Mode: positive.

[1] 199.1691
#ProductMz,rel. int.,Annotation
81.070,100,C6H9+
69.070,90,C5H9+
74.096,78,
95.085,76,C7H11+
107.085,57,C8H11+
121.101,57,C9H13+
67.054,44,C5H7+
163.148,41,C12H19+
96.961,40,
93.070,39,C7H9+
57.070,37,C4H9+
117.959,37,
79.054,37,C6H7+
71.049,34,C4H7O+
83.085,33,C6H11+
109.101,32,C8H13+
111.117,30,C8H15+
128.951,26,
157.083,26,
85.065,24,C5H9O+
97.065,24,C6H9O+
158.154,22,
55.054,20,C4H7+
140.046,12,
97.101,11,C7H13+
135.117,10,C10H15+
181.158,10,C12H21O+
123.116,9,C9H15+
Result: C12H23O2+; most likely C12H22O2 as [M+H]+. No structure assigned. Confidence 0.93. Elutes at 10.0 min.

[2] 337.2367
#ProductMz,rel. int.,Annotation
223.133,100,C13H19O3+
135.080,52,C9H11O+
203.143,40,C14H19O+
205.122,39,C13H17O2+
95.086,35,C7H11+
121.101,35,C9H13+
107.085,34,C8H11+
163.112,33,C11H15O+
301.216,33,C20H29O2+
145.101,27,C11H13+
283.204,26,
177.128,26,C12H17O+
109.101,24,C8H13+
319.226,23,C20H31O3+
159.117,23,C12H15+
189.128,21,C13H17O+
147.117,20,C11H15+
255.210,19,C19H27+
187.148,19,C14H19+
123.081,18,C8H11O+
135.117,18,C10H15+
81.070,18,C6H9+
173.132,17,C13H17+
161.132,17,C12H17+
231.138,16,
149.096,16,C10H13O+
133.101,14,C10H13+
241.195,14,C18H25+
Result: C20H33O4+; most likely C20H32O4 as [M+H]+. No structure assigned. Confidence 0.78. Elutes at 10.0 min.
Ranked candidates for C20H32O4 [M+H]+: 6% CC(CCC1(C)C(C)C(=O)C=C2C1CCCC2(C)CO)CC(=O)O | 5% CC(CCC1C(C)(O)C(=O)C=C2C(C)(C)CCCC21C)CC(=O)O | 89% something else

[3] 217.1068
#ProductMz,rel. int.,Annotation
155.070,100,C8H11O3+
173.081,88,C8H13O4+
217.106,80,precursor
111.044,53,C6H7O2+
83.049,22,C5H7O+
69.070,16,C5H9+
101.059,12,C5H9O2+
81.070,8,C6H9+
199.096,7,C10H15O4+
157.101,5,
111.117,5,C8H15+
199.148,4,
135.117,4,
107.086,4,
156.073,4,
55.054,3,
95.085,3,
174.085,3,
143.085,3,
67.054,3,
163.147,3,
199.169,3,
121.101,3,
93.069,2,
89.060,2,
57.070,2,
161.096,2,
131.085,2,
Result: Composition C10H17O5+; not identified further. Confidence 0.93. Elutes at 10.0 min.

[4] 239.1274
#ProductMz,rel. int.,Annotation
105.033,100,C7H5O+
163.075,73,C10H11O2+
59.049,18,C3H7O+
81.070,10,C6H9+
203.117,9,
164.078,7,
99.044,6,C5H7O2+
221.129,5,
133.101,4,C10H13+
95.085,4,C7H11+
99.080,4,C6H11O+
221.154,4,
105.070,4,
121.101,4,
107.086,3,
93.070,3,
69.070,3,
135.117,3,
119.085,3,
179.143,3,
161.133,3,
109.101,3,
106.037,3,
147.117,3,
95.049,2,
91.054,2,
179.118,2,
Result: C13H19O4+; most likely C13H18O4 as [M+H]+. No structure assigned. Confidence 0.93. Elutes at 10.0 min.

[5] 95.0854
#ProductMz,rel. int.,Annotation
95.085,100,precursor
67.054,68,C5H7+
54.034,19,
55.054,14,C4H7+
84.084,13,
Result: Composition C7H11+; not identified further. Confidence 0.98. Elutes at 10.0 min.

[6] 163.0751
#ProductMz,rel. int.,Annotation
105.033,100,C7H5O+
163.075,43,precursor
131.049,14,C9H7O+
89.060,11,
57.070,10,
107.086,9,C8H11+
145.065,8,C10H9O+
121.101,7,
106.037,7,
81.070,5,C6H9+
103.054,5,C8H7+
55.054,4,C4H7+
77.038,4,C6H5+
93.070,2,
73.065,2,
Result: Composition C10H11O2+; not identified further. Confidence 1.00. Elutes at 10.1 min.

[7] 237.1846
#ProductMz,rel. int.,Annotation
219.174,100,C15H23O+
201.163,40,C15H21+
93.070,40,C7H9+
161.132,37,C12H17+
159.117,37,C12H15+
145.101,36,
133.101,32,C10H13+
154.967,30,
81.070,28,C6H9+
89.059,27,
175.148,25,C13H19+
119.085,23,C9H11+
121.101,22,C9H13+
109.101,22,C8H13+
135.117,20,C10H15+
107.085,20,C8H11+
105.069,20,C8H9+
95.085,11,C7H11+
174.026,11,
191.179,11,C14H23+
123.117,10,C9H15+
99.044,10,C5H7O2+
113.941,9,
110.977,9,
147.117,8,C11H15+
149.132,8,C11H17+
156.015,8,
208.132,8,
Result: Composition C15H25O2+; not identified further. Confidence 1.00. Elutes at 10.2 min.

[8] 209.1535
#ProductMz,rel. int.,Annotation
133.101,100,C10H13+
177.054,89,
84.960,71,
165.127,67,C11H17O+
191.070,66,
149.060,57,
158.045,51,
140.034,47,
59.049,46,C3H7O+
107.085,44,C8H11+
151.112,44,C10H15O+
137.096,39,C9H13O+
191.142,38,C13H19O+
93.070,36,C7H9+
149.132,34,C11H17+
55.018,34,C3H3O+
145.029,34,
95.085,34,C7H11+
149.096,34,C10H13O+
131.086,33,C10H11+
121.065,30,C8H9O+
180.126,30,
173.133,29,C13H17+
194.022,26,
91.054,26,C7H7+
109.101,24,C8H13+
135.080,24,C9H11O+
81.070,23,C6H9+
Result: Composition C13H21O2+; not identified further. Confidence 1.00. Elutes at 10.2 min.
Ranked candidates for C13H20O2 [M+H]+: 32% CC(=O)C=CC12OC1(C)CCCC2(C)C | 9% CC1CC=C2C(C)(C)CC(=O)CC2(C)O1 | 5% CC1=CC(=O)CC(C)(C)C1C=CC(C)O | 54% something else

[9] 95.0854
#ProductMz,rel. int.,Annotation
95.085,100,precursor
67.054,62,C5H7+
93.070,11,
68.049,11,
54.034,10,
Result: Composition C7H11+; not identified further. Confidence 0.99. Elutes at 10.3 min.

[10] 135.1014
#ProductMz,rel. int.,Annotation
73.065,100,C4H9O+
89.060,20,C4H9O2+
74.068,4,
117.091,4,
59.049,2,
Result: Composition C6H15O3+; not identified further. Confidence 1.00. Elutes at 10.3 min.

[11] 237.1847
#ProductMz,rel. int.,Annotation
151.111,100,C10H15O+
127.111,85,C8H15O+
133.101,67,C10H13+
145.101,53,
154.967,43,
109.101,40,C8H13+
159.117,40,C12H15+
107.085,39,C8H11+
219.173,36,C15H23O+
109.065,34,C7H9O+
105.070,33,C8H9+
123.117,29,C9H15+
119.086,28,C9H11+
201.163,28,C15H21+
93.070,28,C7H9+
81.070,25,C6H9+
95.085,25,C7H11+
175.148,25,C13H19+
89.060,23,
71.049,19,C4H7O+
121.101,19,C9H13+
147.117,18,C11H15+
161.133,15,C12H17+
113.940,13,
219.138,9,
135.116,8,C10H15+
69.070,8,C5H9+
125.096,8,C8H13O+
Result: Composition C15H25O2+; not identified further. Confidence 1.00. Elutes at 10.3 min.

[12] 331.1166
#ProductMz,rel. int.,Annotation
149.059,100,C9H9O2+
177.055,34,C10H9O3+
91.054,30,C7H7+
98.984,27,
316.058,18,
183.066,17,C9H11O4+
167.071,12,C9H11O3+
149.023,11,C8H5O3+
331.117,9,precursor
77.023,6,C2H5O3+
121.064,6,C8H9O+
151.039,5,C8H7O3+
313.106,5,C18H17O5+
75.026,4,
137.059,4,
150.063,3,
125.060,3,
81.069,3,
212.910,3,
207.063,3,
141.127,3,
113.023,2,
101.866,2,
104.857,2,
76.899,2,
Result: C18H19O6+; most likely C18H18O6 as [M+H]+. No structure assigned. Confidence 0.89. Elutes at 10.4 min.

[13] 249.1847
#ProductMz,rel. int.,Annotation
161.096,100,C11H13O+
118.078,25,C9H10+•
194.094,21,
208.206,13,
176.119,8,
162.100,5,
135.117,4,C10H15+
160.124,3,
231.102,3,
121.101,3,
133.065,3,
232.060,3,
191.143,3,
109.101,3,
66.906,2,
164.206,2,
Result: Composition C16H25O2+; not identified further. Possibly formed in the source. Confidence 0.98. Elutes at 10.4 min.

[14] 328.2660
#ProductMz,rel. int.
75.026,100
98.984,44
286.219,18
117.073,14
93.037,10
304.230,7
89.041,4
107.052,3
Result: No annotation. Elutes at 10.5 min.

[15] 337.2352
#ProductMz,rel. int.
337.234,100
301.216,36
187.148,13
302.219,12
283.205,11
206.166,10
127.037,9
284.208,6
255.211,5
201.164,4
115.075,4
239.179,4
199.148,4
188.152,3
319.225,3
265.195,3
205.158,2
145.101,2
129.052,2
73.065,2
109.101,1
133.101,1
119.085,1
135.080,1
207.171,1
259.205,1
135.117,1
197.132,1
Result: No confident match or formula. Elutes at 10.5 min.

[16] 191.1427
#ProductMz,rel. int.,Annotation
191.143,100,precursor
135.117,47,C10H15+
59.049,32,C3H7O+
107.085,30,C8H11+
121.101,22,C9H13+
149.023,20,
173.132,19,C13H17+
135.080,17,C9H11O+
133.101,13,C10H13+
83.049,10,C5H7O+
149.132,9,C11H17+
119.085,9,C9H11+
93.070,8,C7H9+
69.033,8,C4H5O+
95.085,8,C7H11+
131.085,8,C10H11+
147.117,6,C11H15+
149.096,6,C10H13O+
57.070,5,C4H9+
69.070,5,C5H9+
158.109,5,
150.026,5,
105.070,4,C8H9+
121.064,4,C8H9O+
83.085,4,C6H11+
145.101,4,C11H13+
176.119,3,
109.101,3,C8H13+
Result: Composition C13H19O+; not identified further. Confidence 1.00. Elutes at 10.6 min.

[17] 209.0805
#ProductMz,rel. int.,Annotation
177.054,100,C10H9O3+
191.070,64,C11H11O3+
149.060,51,C9H9O2+
209.080,50,precursor
84.959,41,
145.028,40,C9H5O2+
59.049,29,C3H7O+
103.054,29,C8H7+
55.018,28,C3H3O+
165.127,28,
121.064,27,C8H9O+
131.049,26,C9H7O+
93.069,21,C7H9+
194.020,16,
153.054,12,C8H9O3+
107.085,9,C8H11+
163.074,8,
151.110,8,
181.085,8,C10H13O3+
95.085,6,C7H11+
191.141,6,
153.090,6,
117.959,6,
133.100,6,
158.045,6,
147.043,6,
149.132,5,
172.164,5,
Result: Composition C11H13O4+; not identified further. Confidence 1.00. Elutes at 10.6 min.

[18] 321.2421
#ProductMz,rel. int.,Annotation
303.231,100,C20H31O2+
123.117,91,C9H15+
95.085,68,C7H11+
81.070,63,C6H9+
133.101,62,C10H13+
147.117,62,C11H15+
173.133,58,C13H17+
161.132,57,C12H17+
261.222,47,C18H29O+
109.101,46,C8H13+
121.101,45,C9H13+
285.222,45,C20H29O+
135.117,42,C10H15+
163.148,42,C12H19+
243.211,41,C18H27+
69.070,40,C5H9+
175.148,39,C13H19+
149.132,37,C11H17+
119.085,37,C9H11+
189.164,35,C14H21+
187.148,34,C14H19+
190.172,32,C14H22+•
125.059,32,C7H9O2+
159.117,29,C12H15+
107.085,29,C8H11+
201.164,27,C15H21+
257.226,25,C19H29+
93.070,15,C7H9+
Result: Composition C20H33O3+; not identified further. Confidence 1.00. Elutes at 10.6 min.

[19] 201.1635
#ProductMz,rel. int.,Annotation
201.164,100,precursor
145.101,55,C11H13+
159.117,32,C12H15+
117.959,24,
137.964,24,
119.957,10,
93.070,9,C7H9+
95.085,8,C7H11+
88.076,8,
81.070,7,C6H9+
121.101,7,C9H13+
159.945,6,
105.070,6,C8H9+
159.968,6,
131.085,6,C10H11+
113.964,6,
109.101,6,C8H13+
143.861,6,
173.134,5,
179.127,5,
71.049,5,
Result: Composition C15H21+; not identified further. Confidence 0.99. Elutes at 10.6 min.

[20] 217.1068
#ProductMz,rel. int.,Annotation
217.105,100,precursor
155.070,95,C8H11O3+
173.081,75,C8H13O4+
111.044,52,C6H7O2+
83.049,20,C5H7O+
69.070,17,C5H9+
135.926,6,
111.116,6,C8H15+
199.095,4,
147.982,4,
174.084,4,
129.069,4,
156.914,3,
Result: Composition C10H17O5+; not identified further. Confidence 0.93. Elutes at 10.7 min.

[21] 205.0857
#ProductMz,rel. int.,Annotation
149.023,100,C8H5O3+
113.963,28,
123.117,20,
57.070,16,C4H9+
135.116,8,
178.049,8,
93.070,7,C7H9+
81.070,7,C6H9+
109.101,6,
149.133,6,
147.116,5,
121.065,4,C8H9O+
95.085,4,
146.169,4,
Result: Composition C12H13O3+; not identified further. Confidence 0.97. Elutes at 10.7 min.

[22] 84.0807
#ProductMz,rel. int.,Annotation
56.050,100,C3H6N+
84.081,95,precursor
80.002,49,
69.083,44,
Result: C5H10N+; most likely C5H9N as [M+H]+. No structure assigned. Confidence 0.91. Elutes at 10.8 min.
Ranked candidates for C5H9N [M+H]+: 35% Pentanenitrile, CCCCC#N | 5% 2-Methylbutyronitrile, CCC(C)C#N | 3% 1-methyl-1-azaspiro[2.2]pentane, CN1CC12CC2 | 57% something else

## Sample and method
The study covers: Aspergillaceae sp., Meruliaceae sp.
Acquired on: Q Exactive Plus
Material: unwetted wood shavings
Extract: 50/50 methanol/water
Title: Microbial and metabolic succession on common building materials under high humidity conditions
